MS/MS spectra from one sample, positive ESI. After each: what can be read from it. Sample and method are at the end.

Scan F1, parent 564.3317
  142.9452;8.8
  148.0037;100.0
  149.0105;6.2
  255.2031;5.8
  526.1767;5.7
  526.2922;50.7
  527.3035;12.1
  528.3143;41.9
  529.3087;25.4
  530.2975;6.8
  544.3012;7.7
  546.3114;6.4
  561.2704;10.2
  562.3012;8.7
C29H51NNaO6S+; most likely C29H51NO6S as [M+Na]+. No structure assigned. Likely class: Steroids and steroid derivatives. Retention time: 5.3 min.
Candidates for C29H51NO6S [M+Na]+, with the chance of each: 12% 3alpha,7alpha-dihydroxy-5beta-cholestan-26-oyl taurine, CC(CCCC(C)C1CCC2C3C(O)CC4CC(O)CCC4(C)C3CCC12C)C(=O)NCCS(=O)(=O)O | 8% CC(CCCCCC(=O)NCCS(=O)(=O)O)C1CCC2C3CCC4CC(O)CCC4(C)C3CC(O)C12C (in silico) | 80% other

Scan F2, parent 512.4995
  102.0921;8.1 <C5H12NO+>
  157.0938;3.2
  228.2344;8.0 <C14H30NO+>
  256.1644;3.5
  256.2083;8.0
  256.2605;100.0 <C16H34NO+>
  257.2634;14.0
  274.2665;9.6
  275.2781;7.2
  283.1881;4.0
  283.2617;81.1 <C18H35O2+>
  284.2620;9.2
  285.2629;3.9
  512.5034;24.2 <C32H66NO3+ precursor>
Ion formula C32H66NO3+; adduct and structure open. Retention time: 7.5 min.

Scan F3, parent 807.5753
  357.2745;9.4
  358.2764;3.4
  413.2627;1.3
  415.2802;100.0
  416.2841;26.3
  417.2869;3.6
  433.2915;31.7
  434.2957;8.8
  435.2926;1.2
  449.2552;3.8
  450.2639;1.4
Ion formula C48H80NaO8+; adduct and structure open. Retention time: 5.5 min.

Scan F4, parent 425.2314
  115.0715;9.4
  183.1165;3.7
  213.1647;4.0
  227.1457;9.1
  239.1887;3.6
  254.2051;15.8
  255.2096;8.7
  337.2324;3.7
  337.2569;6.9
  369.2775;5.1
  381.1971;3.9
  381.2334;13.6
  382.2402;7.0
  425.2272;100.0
Unassigned. Retention time: 5.5 min.

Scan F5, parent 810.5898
  97.1067;2.1
  120.9694;1.9
  124.9982;2.6
  146.9843;6.8 <C4H4O4P+>
  184.0748;100.0
  185.0775;3.6
  200.9506;11.5
  207.9475;2.0
  207.9997;30.6
  226.9591;2.7
  336.9275;3.9
  605.5466;4.7
  627.5258;4.2
  742.5629;2.3
Ion formula C44H86NNaO8P+; adduct and structure open. Retention time: 8.5 min.

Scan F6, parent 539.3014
  131.0888;2.1
  161.1379;2.7
  201.1630;4.2
  213.1684;2.3
  215.1767;3.5
  250.1055;2.6
  381.3182;2.8
  441.3315;100.0 <C27H46NaO3+>
  442.3339;26.2
  443.3427;4.0
  459.3452;45.9 <C27H48NaO4+>
  460.3463;18.2
  461.3462;2.5
  506.3313;7.1
C27H48NaO7S+; most likely C27H48O7S as [M+Na]+. No structure assigned. Retention time: 5.4 min.

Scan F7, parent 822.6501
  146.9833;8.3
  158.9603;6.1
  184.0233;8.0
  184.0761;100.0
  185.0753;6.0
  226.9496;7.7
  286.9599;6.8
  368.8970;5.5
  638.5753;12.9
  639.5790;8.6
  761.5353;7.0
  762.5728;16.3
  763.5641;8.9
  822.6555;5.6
Unassigned. Retention time: 7.4 min.

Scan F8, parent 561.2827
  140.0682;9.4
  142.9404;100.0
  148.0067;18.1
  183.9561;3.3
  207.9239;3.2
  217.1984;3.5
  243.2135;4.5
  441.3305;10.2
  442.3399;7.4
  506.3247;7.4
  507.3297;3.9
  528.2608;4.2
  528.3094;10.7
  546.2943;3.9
No annotation. Retention time: 5.5 min.

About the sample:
Source given for the study: animalia
Instrument: maXis
Preparation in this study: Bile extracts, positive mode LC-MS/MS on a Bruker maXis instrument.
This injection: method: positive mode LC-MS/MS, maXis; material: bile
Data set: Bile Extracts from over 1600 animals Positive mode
